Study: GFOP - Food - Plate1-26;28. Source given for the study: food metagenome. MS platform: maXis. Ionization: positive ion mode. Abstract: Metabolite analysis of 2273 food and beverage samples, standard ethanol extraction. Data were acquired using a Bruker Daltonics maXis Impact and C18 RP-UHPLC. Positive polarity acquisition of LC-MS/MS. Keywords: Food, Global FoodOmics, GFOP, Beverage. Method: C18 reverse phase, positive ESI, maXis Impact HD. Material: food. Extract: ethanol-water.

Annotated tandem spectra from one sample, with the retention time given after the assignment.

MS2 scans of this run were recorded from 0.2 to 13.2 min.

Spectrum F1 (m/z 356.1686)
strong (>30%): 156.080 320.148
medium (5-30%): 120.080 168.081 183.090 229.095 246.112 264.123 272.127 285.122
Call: Assigned ions: 320.148 C17H22NO5+, 156.080 C11H10N+. Ion C17H26NO7+, likely [M+H]+ of C17H25NO7; structure open. Likely class: Carboxylic acids and derivatives. Estimated probability 0.96. RT = 3.29 min.
Possible structures for C17H25NO7 [M+H]+ (probability): CCOC(=O)C(Cc1ccccc1)NCC(=O)C(O)C(O)C(O)CO (in silico) 9%; CCOC(=O)C(Cc1ccccc1)NCC1(O)OC(CO)C(O)C1O (in silico) 3%; something else 88%

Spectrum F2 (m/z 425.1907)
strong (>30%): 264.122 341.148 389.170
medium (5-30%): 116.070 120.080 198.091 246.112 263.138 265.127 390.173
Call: Main product ions: 389.170 C20H25N2O6+, 264.122 C14H18NO4+. Ion C20H29N2O8+, likely [M+H]+ of C20H28N2O8; structure open. Likely class: Carboxylic acids and derivatives. Estimated probability 0.99. RT = 3.10 min.
Possible structures for C20H28N2O8 [M+H]+ (probability): O=C(CNC(Cc1ccccc1)C(=O)N1CCCC1C(=O)O)C(O)C(O)C(O)CO (in silico) 19%; O=C(O)C1CCCN1C(=O)C(Cc1ccccc1)NCC1(O)OC(CO)C(O)C1O (in silico) 4%; something else 77%

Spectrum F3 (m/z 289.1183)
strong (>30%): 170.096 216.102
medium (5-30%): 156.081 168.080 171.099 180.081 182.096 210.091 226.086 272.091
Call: Fragments: 216.102 C13H14NO2+, 180.081 C13H10N+, 170.096 C12H12N+, 168.080 C12H10N+. Ion C15H17N2O4+, likely [M+H]+ of C15H16N2O4; structure open. Estimated probability 0.99. RT = 2.69 min.
Possible structures for C15H16N2O4 [M+H]+ (probability): O=C(O)CCC1NC(C(=O)O)Cc2c1[nH]c1ccccc21 49%; O=C(O)CCC1(C(=O)O)NCCc2c1[nH]c1ccccc21 9%; something else 42%

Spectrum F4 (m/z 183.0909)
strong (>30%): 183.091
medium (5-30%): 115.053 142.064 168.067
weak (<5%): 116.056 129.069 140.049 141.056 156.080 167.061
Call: C12H10N2, seen as [M+H]+. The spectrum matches Harman, Cc1nccc2c1[nH]c1ccccc12 (MSI level 2). Stereochemistry is not determined. Compound class: Alkaloids and derivatives > Harmala alkaloids. RT = 3.38 min

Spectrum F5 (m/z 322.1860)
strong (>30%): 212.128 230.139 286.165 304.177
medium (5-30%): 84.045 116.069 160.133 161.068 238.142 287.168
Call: Fragment formulas: 304.177 C14H26NO6+, 286.165 C14H24NO5+, 230.139 C11H20NO4+, 212.128 C11H18NO3+. Ion C14H28NO7+, likely [M+H]+ of C14H27NO7; structure open. Estimated probability 0.97. RT = 2.64 min.
Possible structures for C14H27NO7 [M+H]+ (probability): CCOC(=O)C(CC(C)C)NCC(=O)C(O)C(O)C(O)CO (in silico) 10%; something else 90%

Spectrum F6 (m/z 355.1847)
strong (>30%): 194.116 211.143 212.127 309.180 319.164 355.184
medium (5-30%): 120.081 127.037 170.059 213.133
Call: Fragment formulas: 212.127 C11H18NO3+, 211.143 C11H19N2O2+. Ion formula C17H27N2O6+; adduct and structure open. Estimated probability 0.95. RT = 3.44 min.
Possible structures for C17H26N2O6 [M+H]+ (probability): CC(C)CC1C(=O)N2CCCC2C2(O)OC(C(=O)O)(C(C)C)C(=O)N12 14%; O=C(O)CC=CCC(=O)NCCCCCNC(=O)CC=CCC(=O)O (in silico) 3%; something else 83%

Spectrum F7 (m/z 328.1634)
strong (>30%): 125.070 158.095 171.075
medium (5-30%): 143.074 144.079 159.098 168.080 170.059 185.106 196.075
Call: Main product ions: 196.075 C13H10NO+, 185.106 C12H13N2+, 171.075 C7H11N2O3+, 168.080 C12H10N+, 158.095 C11H12N+, 125.070 C6H9N2O+. Ion C18H22N3O3+, likely [M+H]+ of C18H21N3O3; structure open. Likely class: Harmala alkaloids. Estimated probability 1.00. RT = 3.59 min.
Possible structures for C18H21N3O3 [M+H]+ (probability): CC1NC(C(=O)N2CCCC2C(=O)O)Cc2c1[nH]c1ccccc21 (in silico) 17%; something else 83%

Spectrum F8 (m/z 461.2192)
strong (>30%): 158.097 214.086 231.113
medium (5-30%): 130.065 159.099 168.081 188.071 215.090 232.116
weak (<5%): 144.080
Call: Assigned ions: 231.113 C13H15N2O2+, 214.086 C13H12NO2+, 188.071 C11H10NO2+, 168.081 C12H10N+, 158.097 C11H12N+, 130.065 C9H8N+. Ion formula C26H29N4O4+; adduct and structure open. Estimated probability 1.00. RT = 1.86 min

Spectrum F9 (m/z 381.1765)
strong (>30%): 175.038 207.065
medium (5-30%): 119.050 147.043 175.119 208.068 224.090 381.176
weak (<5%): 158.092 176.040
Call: Assigned ions: 175.038 C10H7O3+, 147.043 C9H7O2+. Ion C17H25N4O6+, likely [M+H]+ of C17H24N4O6; structure open. Likely class: Carboxylic acids and derivatives. Estimated probability 0.98. RT = 2.95 min.
Possible structures for C17H24N4O6 [M+H]+ (probability): COc1cc(C=CC(=O)NC(CCCNC(=N)N)C(=O)O)cc(OC)c1O (in silico) 13%; something else 87%

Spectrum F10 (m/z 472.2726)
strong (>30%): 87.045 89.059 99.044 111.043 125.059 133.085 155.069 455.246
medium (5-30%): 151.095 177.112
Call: Peaks explained: 455.246 C20H39O11+, 133.085 C6H13O3+. Ion C20H42NO11+, likely [M+NH4]+ of C20H38O11; structure open. Estimated probability 0.93. RT = 3.44 min.
Possible structures for C20H38O11 [M+NH4]+ (probability): OCCOCCOCCOCCOC1COC2C(OCCOCCOCCO)COC12 (in silico) 12%; OCCOCCOCCOCCOC=COC=COCCOCCOCCOCCO (in silico) 3%; something else 85%

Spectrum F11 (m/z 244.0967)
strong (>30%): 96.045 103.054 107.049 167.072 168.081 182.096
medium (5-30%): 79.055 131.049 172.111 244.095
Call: Peaks explained: 182.096 C13H12N+, 107.049 C7H7O+, 103.054 C8H7+. Ion C14H14NO3+, likely [M+H]+ of C14H13NO3; structure open. Estimated probability 0.75. RT = 2.75 min.
Possible structures (probability): 3-phenyl-2-pyridin-2-yloxypropanoic acid, O=C(O)C(Cc1ccccc1)Oc1ccccn1 as [M+H]+ 15%; 2-(2-formylpyrrol-1-yl)-3-phenylpropanoic acid, O=Cc1cccn1C(Cc1ccccc1)C(=O)O as [M+H]+ 6%; 2-(3-hydroxypyridin-1-ium-1-yl)-3-phenylpropanoate, O=C(O)C(Cc1ccccc1)[n+]1cccc(O)c1 as [M]+ 4%; 3-(4-oxo-1-pyridinyl)-2-phenylpropanoic acid, O=C(O)C(Cn1ccc(=O)cc1)c1ccccc1 as [M+H]+ 4%; something else 71%

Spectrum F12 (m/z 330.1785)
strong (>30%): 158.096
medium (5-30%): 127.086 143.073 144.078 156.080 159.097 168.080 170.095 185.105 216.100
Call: Fragment formulas: 168.080 C12H10N+, 158.096 C11H12N+. Ion C18H24N3O3+, likely [M+H]+ of C18H23N3O3; structure open. Estimated probability 0.99. RT = 3.54 min.
Possible structures for C18H23N3O3 [M+H]+ (probability): CC1NC(C(=O)NC(C(=O)O)C(C)C)Cc2c1[nH]c1ccccc21 (in silico) 22%; something else 78%

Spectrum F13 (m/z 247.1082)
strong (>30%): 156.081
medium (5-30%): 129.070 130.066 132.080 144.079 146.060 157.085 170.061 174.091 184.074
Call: Main product ions: 156.081 C11H10N+, 129.070 C10H9+. Ion C13H15N2O3+, likely [M+H]+ of C13H14N2O3; structure open. Estimated probability 0.97. RT = 1.45 min.
Possible structures for C13H14N2O3 [M+H]+ (probability): O=C(O)C1Cc2c([nH]c3ccccc23)C(CO)N1 38%; 3-(2-acetyl-1H-indol-3-yl)-2-aminopropanoic acid, CC(=O)c1[nH]c2ccccc2c1CC(N)C(=O)O 4%; 3-(3-acetylindol-3-yl)-2-aminopropanoic acid, CC(=O)C1(CC(N)C(=O)O)C=Nc2ccccc21 3%; something else 55%

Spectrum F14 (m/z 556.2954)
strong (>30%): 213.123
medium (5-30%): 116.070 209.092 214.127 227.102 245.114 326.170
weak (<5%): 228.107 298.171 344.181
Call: Peaks explained: 245.114 C10H17N2O5+, 227.102 C10H15N2O4+, 213.123 C10H17N2O3+, 209.092 C10H13N2O3+. Ion C25H42N5O9+, likely [M+H]+ of C25H41N5O9; structure open. Estimated probability 0.96. RT = 3.22 min.
Possible structures for C25H41N5O9 [M+H]+ (probability): CC(=O)NC(C(=O)NC(C(=O)NC(C(=O)N1CCCC1C(=O)N1CCCC1C(=O)O)C(C)C)C(C)O)C(C)O (in silico) 21%; something else 79%

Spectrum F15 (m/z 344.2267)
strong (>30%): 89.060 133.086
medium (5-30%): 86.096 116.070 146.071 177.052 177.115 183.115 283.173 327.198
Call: Assigned ions: 327.198 C14H31O8+, 133.086 C6H13O3+, 89.060 C4H9O2+. C14H30O8, seen as [M+NH4]+; assigned to heptaethylene glycol, OCCOCCOCCOCCOCCOCCOCCO. Estimated probability 0.91. RT = 3.08 min.
Possible structures for C14H30O8 [M+NH4]+ (probability): heptaethylene glycol, OCCOCCOCCOCCOCCOCCOCCO 91%; something else 9%

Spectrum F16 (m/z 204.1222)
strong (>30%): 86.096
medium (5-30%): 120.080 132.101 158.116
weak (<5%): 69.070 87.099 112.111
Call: Fragment formulas: 158.116 C8H16NO2+, 132.101 C6H14NO2+, 120.080 C8H10N+, 86.096 C5H12N+. Ion formula C9H18NO4+; adduct and structure open. Likely class: Carboxylic acids and derivatives. Estimated probability 1.00. RT = 3.37 min

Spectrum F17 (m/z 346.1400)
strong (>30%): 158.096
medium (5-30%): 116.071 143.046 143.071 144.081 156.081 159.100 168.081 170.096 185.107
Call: Assigned ions: 168.081 C12H10N+, 158.096 C11H12N+. Ion C17H20N3O5+, likely [M+H]+ of C17H19N3O5; structure open. Estimated probability 0.97. RT = 1.39 min.
Possible structures for C17H19N3O5 [M+H]+ (probability): CC1NC(C(=O)NC(CC(=O)O)C(=O)O)Cc2c1[nH]c1ccccc21 (in silico) 22%; something else 78%

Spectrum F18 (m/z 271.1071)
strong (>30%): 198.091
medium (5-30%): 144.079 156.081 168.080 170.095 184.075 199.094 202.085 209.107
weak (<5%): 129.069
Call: Main product ions: 198.091 C13H12NO+, 156.081 C11H10N+. Ion formula C15H15N2O3+; adduct and structure open. Estimated probability 0.91. RT = 3.09 min.
Possible structures (probability): Cuscutamine, O=C(O)C1Cc2c([nH]c3ccccc23)C2CCC(=O)N12 as [M+H]+ 11%; O=C(O)CCC1NC(C(=O)O)Cc2c1[nH]c1ccccc21 as [M+H-H2O]+ 3%; something else 86%

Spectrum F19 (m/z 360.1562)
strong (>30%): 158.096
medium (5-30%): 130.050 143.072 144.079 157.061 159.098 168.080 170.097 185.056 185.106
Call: Peaks explained: 185.056 C7H9N2O4+, 168.080 C12H10N+, 158.096 C11H12N+, 143.072 C7H11O3+. Ion C18H22N3O5+, likely [M+H]+ of C18H21N3O5; structure open. Estimated probability 0.96. RT = 1.83 min.
Possible structures for C18H21N3O5 [M+H]+ (probability): CC1NC(C(=O)NC(CCC(=O)O)C(=O)O)Cc2c1[nH]c1ccccc21 (in silico) 10%; something else 90%

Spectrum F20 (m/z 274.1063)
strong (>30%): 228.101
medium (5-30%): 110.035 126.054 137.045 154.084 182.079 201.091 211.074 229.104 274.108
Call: Peaks explained: 228.101 C14H14NO2+, 201.091 C13H13O2+. Ion C15H16NO4+, likely [M+H]+ of C15H15NO4; structure open. Estimated probability 0.90. RT = 3.42 min.
Possible structures for C15H15NO4 [M+H]+ (probability): 2-(3,4-dihydroxyanilino)-3-phenylpropanoic acid, O=C(O)C(Cc1ccccc1)Nc1ccc(O)c(O)c1 11%; O=C(O)C(Cc1ccccc1)Nc1cc(O)cc(O)c1 (in silico) 6%; something else 83%

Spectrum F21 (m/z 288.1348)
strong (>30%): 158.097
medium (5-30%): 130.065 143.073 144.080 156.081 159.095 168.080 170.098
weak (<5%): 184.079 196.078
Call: Fragments: 168.080 C12H10N+, 158.097 C11H12N+, 130.065 C9H8N+. Ion formula C15H18N3O3+; adduct and structure open. Estimated probability 1.00. RT = 1.90 min

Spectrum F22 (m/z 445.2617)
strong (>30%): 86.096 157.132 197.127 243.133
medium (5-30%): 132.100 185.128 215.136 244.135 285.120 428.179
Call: Peaks explained: 243.133 C11H19N2O4+, 197.127 C10H17N2O2+, 157.132 C8H17N2O+. Ion C20H37N4O7+, likely [M+H]+ of C20H36N4O7; structure open. Likely class: Polypeptides. Estimated probability 0.94. RT = 3.73 min

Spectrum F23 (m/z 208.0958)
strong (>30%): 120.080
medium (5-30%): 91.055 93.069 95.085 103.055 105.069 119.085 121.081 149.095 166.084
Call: Main product ions: 120.080 C8H10N+, 103.055 C8H7+, 93.069 C7H9+, 91.055 C7H7+. Level 3: C11H13NO3 | [M+H]+ | N-acetylphenylalanine or isomer | CC(=O)NC(Cc1ccccc1)C(=O)O. Belongs to Carboxylic acids and derivatives. RT = 3.43 min

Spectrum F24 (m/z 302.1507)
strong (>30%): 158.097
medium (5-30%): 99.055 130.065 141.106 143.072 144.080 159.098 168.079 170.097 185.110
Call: Fragment formulas: 170.097 C12H12N+, 158.097 C11H12N+, 144.080 C10H10N+, 130.065 C9H8N+, 99.055 C4H7N2O+. Ion C16H20N3O3+, likely [M+H]+ of C16H19N3O3; structure open. Estimated probability 0.97. RT = 2.15 min.
Possible structures for C16H19N3O3 [M+H]+ (probability): CC(NC(=O)C1Cc2c([nH]c3ccccc23)C(C)N1)C(=O)O (in silico) 19%; something else 81%

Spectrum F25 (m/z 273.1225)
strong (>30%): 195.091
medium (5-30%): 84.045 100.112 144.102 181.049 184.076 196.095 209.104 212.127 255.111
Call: Main product ions: 255.111 C15H15N2O2+, 195.091 C13H11N2+, 184.076 C12H10NO+, 84.045 C4H6NO+. Tentative composition C15H17N2O3+. Estimated probability 0.59. RT = 3.17 min

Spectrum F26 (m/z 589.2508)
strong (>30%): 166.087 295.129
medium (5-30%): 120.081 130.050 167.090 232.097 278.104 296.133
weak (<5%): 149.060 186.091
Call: Fragment formulas: 295.129 C14H19N2O5+, 278.104 C14H16NO5+, 232.097 C13H14NO3+, 166.087 C9H12NO2+, 130.050 C5H8NO3+, 120.081 C8H10N+. Ion formula C28H37N4O10+; adduct and structure open. Likely class: Carboxylic acids and derivatives. Estimated probability 1.00. RT = 1.50 min

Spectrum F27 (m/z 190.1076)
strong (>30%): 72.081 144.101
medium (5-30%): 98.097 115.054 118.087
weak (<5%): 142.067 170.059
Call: Assigned ions: 144.101 C7H14NO2+, 72.081 C4H10N+. Ion formula C8H16NO4+; adduct and structure open. Likely class: Carboxylic acids and derivatives. Estimated probability 1.00. RT = 1.74 min

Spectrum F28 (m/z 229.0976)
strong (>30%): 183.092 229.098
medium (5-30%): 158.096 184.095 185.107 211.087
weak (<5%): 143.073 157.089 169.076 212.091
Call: Fragments: 211.087 C13H11N2O+, 183.092 C12H11N2+. Ion C13H13N2O2+, likely [M+H]+ of C13H12N2O2; structure open. Estimated probability 0.97. RT = 1.44 min

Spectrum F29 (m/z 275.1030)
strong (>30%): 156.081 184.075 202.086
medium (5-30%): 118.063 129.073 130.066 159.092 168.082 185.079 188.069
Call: Main product ions: 184.075 C12H10NO+, 156.081 C11H10N+. Ion C14H15N2O4+; neutral C14H14N2O4, RDBE 9; structure open. RT = 1.69 min

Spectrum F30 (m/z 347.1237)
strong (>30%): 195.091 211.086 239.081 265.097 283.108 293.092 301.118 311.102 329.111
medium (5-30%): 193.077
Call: Ion C17H19N2O6+, likely [M+H]+ of C17H18N2O6; structure open. Estimated probability 0.99. RT = 2.73 min.
Possible structures for C17H18N2O6 [M+H]+ (probability): O=C(O)c1cc2c([nH]c3ccccc32)c(C(O)CC(O)C(O)CO)n1 (in silico) 14%; something else 86%

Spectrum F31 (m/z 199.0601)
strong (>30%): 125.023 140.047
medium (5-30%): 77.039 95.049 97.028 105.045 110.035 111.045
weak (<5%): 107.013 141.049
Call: Tentative: Syringic acid (C9H10O5, [M+H]+), COc1cc(C(=O)O)cc(OC)c1O, or a close isomer. RT = 2.72 min

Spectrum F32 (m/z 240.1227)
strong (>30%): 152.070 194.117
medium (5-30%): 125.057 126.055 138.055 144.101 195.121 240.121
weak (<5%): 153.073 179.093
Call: Assigned ions: 194.117 C11H16NO2+, 152.070 C8H10NO2+, 144.101 C7H14NO2+, 138.055 C7H8NO2+, 126.055 C6H8NO2+. Ion C12H18NO4+, likely [M+H]+ of C12H17NO4; structure open. Likely class: Carboxylic acids and derivatives. Estimated probability 0.95. RT = 3.12 min.
Possible structures for C12H17NO4 [M+H]+ (probability): Cc1c(O)c(=O)ccn1C(CC(C)C)C(=O)O 14%; Cc1cc(O)cc(=O)n1C(CC(C)C)C(=O)O 10%; CCC(C)C(C(=O)O)n1ccc(=O)c(O)c1C 4%; something else 72%

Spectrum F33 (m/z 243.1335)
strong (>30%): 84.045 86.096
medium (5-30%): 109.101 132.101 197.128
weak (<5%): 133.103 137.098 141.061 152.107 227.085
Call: Main product ions: 197.128 C10H17N2O2+, 132.101 C6H14NO2+, 86.096 C5H12N+, 84.045 C4H6NO+. Level 3: related to the [M+H]+ ion of Pyroglutamylvaline, CC(C)C(NC(=O)C1CCC(=O)N1)C(=O)O, with +CH2 (+14.0157 Da). Likely C11H18N2O4, observed as [M+H]+. Probably one more CH2 (methylated form or homolog); the site is not known. The scaffold is a hypothesis. RT = 2.96 min
